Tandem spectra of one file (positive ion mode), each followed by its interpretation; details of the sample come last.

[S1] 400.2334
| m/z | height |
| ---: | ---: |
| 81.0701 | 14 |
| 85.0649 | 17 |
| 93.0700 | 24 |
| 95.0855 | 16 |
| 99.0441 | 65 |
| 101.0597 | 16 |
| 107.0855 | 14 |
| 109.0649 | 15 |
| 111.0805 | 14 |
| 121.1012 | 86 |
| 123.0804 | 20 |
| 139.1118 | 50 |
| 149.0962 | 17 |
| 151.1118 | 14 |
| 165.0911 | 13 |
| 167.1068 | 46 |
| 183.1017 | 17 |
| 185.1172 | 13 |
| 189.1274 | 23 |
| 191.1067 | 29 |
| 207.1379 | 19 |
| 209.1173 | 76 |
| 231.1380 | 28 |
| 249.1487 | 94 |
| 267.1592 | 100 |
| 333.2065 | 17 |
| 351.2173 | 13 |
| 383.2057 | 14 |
Likely formula C20H30O7 ([M+NH4]+, ion C20H34NO7+). RT 502 s.
Annotated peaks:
383.2057 C20H31O7+ loss of NH3
267.1592 C15H23O4+
249.1487 C15H21O3+
209.1173 C12H17O3+
207.1379 C13H19O2+
191.1067 C12H15O2+
189.1274 C13H17O+
185.1172 C10H17O3+
183.1017 C10H15O3+
167.1068 C10H15O2+
165.0911 C10H13O2+
151.1118 C10H15O+
139.1118 C9H15O+
111.0805 C7H11O+
109.0649 C7H9O+
107.0855 C8H11+
101.0597 C5H9O2+
99.0441 C5H7O2+
95.0855 C7H11+
93.0700 C7H9+
85.0649 C5H9O+
81.0701 C6H9+

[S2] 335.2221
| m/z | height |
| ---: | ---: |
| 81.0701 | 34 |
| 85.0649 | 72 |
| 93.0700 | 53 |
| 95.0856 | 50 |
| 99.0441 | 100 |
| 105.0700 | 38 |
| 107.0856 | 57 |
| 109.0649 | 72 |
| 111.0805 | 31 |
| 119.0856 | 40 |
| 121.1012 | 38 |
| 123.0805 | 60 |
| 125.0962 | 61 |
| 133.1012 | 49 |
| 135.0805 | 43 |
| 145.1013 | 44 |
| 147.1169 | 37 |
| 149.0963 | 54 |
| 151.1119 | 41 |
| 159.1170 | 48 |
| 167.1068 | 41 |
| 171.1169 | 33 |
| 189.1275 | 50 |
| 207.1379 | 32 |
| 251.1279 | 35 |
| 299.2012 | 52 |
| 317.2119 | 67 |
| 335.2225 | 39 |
Composition C20H31O4+; not identified further. RT 502 s.
Annotated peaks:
335.2225 precursor
317.2119 C20H29O3+ loss of H2O
299.2012 C20H27O2+ loss of 2 H2O
251.1279 C14H19O4+ loss of C6H12
207.1379 C13H19O2+
189.1275 C13H17O+
171.1169 C13H15+
167.1068 C10H15O2+
159.1170 C12H15+
151.1119 C10H15O+
147.1169 C11H15+
125.0962 C8H13O+
119.0856 C9H11+
111.0805 C7H11O+
109.0649 C7H9O+
107.0856 C8H11+
105.0700 C8H9+
99.0441 C5H7O2+
95.0856 C7H11+
93.0700 C7H9+
85.0649 C5H9O+
81.0701 C6H9+

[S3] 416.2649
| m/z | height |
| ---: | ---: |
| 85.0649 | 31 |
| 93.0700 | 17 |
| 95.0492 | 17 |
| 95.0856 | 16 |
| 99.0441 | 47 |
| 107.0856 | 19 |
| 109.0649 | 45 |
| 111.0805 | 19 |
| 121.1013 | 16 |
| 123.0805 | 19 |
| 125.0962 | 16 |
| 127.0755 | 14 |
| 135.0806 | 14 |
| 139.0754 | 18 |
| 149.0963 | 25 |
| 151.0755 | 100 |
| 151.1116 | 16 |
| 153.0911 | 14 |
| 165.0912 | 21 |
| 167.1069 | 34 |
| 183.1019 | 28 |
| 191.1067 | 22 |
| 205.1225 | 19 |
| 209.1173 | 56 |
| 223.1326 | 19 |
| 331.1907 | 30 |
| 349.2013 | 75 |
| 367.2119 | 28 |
Likely formula C21H34O7 ([M+NH4]+, ion C21H38NO7+). RT 502 s.
Annotated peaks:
367.2119 C20H31O6+ loss of CH7NO
349.2013 C20H29O5+ loss of CH9NO2
331.1907 C20H27O4+ loss of CH11NO3
223.1326 C13H19O3+
209.1173 C12H17O3+
205.1225 C13H17O2+
191.1067 C12H15O2+
183.1019 C10H15O3+
167.1069 C10H15O2+
165.0912 C10H13O2+
153.0911 C9H13O2+
151.1116 C10H15O+
151.0755 C9H11O2+
139.0754 C8H11O2+
127.0755 C7H11O2+
125.0962 C8H13O+
111.0805 C7H11O+
109.0649 C7H9O+
107.0856 C8H11+
99.0441 C5H7O2+
95.0856 C7H11+
95.0492 C6H7O+
93.0700 C7H9+
85.0649 C5H9O+

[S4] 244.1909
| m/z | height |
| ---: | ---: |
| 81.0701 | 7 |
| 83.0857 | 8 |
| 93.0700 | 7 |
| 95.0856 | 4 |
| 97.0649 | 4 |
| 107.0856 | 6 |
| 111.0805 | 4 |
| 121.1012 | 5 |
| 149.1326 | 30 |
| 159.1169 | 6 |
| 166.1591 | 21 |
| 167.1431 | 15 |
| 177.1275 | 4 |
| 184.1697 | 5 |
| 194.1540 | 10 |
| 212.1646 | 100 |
Likely formula C13H25NO3 ([M+H]+, ion C13H26NO3+). Likely class: Fatty Acyls. RT 502 s.
Annotated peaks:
212.1646 C12H22NO2+ loss of CH4O
194.1540 C12H20NO+ loss of CH6O2
184.1697 C11H22NO+ loss of C2H4O2
177.1275 C12H17O+ loss of CH9NO2
167.1431 C11H19O+ loss of C2H7NO2
166.1591 C11H20N+ loss of C2H6O3
159.1169 C12H15+ loss of CH11NO3
149.1326 C11H17+ loss of C2H9NO3
111.0805 C7H11O+
107.0856 C8H11+
93.0700 C7H9+
83.0857 C6H11+
81.0701 C6H9+

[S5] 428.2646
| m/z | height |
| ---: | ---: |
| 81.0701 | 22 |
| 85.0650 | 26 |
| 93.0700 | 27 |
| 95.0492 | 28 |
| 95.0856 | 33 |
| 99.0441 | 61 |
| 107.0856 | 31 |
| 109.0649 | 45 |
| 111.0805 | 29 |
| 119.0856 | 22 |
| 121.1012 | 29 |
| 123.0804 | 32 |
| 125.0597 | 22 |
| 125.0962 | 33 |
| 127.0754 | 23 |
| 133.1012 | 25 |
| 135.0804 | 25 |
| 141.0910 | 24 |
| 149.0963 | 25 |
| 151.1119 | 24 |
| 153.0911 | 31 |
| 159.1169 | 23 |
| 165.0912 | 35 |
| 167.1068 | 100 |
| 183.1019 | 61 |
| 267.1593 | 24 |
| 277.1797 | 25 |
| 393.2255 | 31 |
Likely formula C22H34O7 ([M+NH4]+, ion C22H38NO7+). RT 503 s.
Annotated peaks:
277.1797 C17H25O3+
267.1593 C15H23O4+
183.1019 C10H15O3+
167.1068 C10H15O2+
165.0912 C10H13O2+
159.1169 C12H15+
153.0911 C9H13O2+
151.1119 C10H15O+
141.0910 C8H13O2+
127.0754 C7H11O2+
125.0962 C8H13O+
125.0597 C7H9O2+
119.0856 C9H11+
111.0805 C7H11O+
109.0649 C7H9O+
107.0856 C8H11+
99.0441 C5H7O2+
95.0856 C7H11+
95.0492 C6H7O+
93.0700 C7H9+
85.0650 C5H9O+
81.0701 C6H9+

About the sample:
Source given for the study: environmental samples
Instrument: Q Exactive
Study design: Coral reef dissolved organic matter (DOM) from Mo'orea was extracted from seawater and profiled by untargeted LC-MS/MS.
Method: Q Exactive LC-MS/MS, PPL extract
Setting: coral reef, Mo'orea
Material: seawater DOM (PPL extract)
Project: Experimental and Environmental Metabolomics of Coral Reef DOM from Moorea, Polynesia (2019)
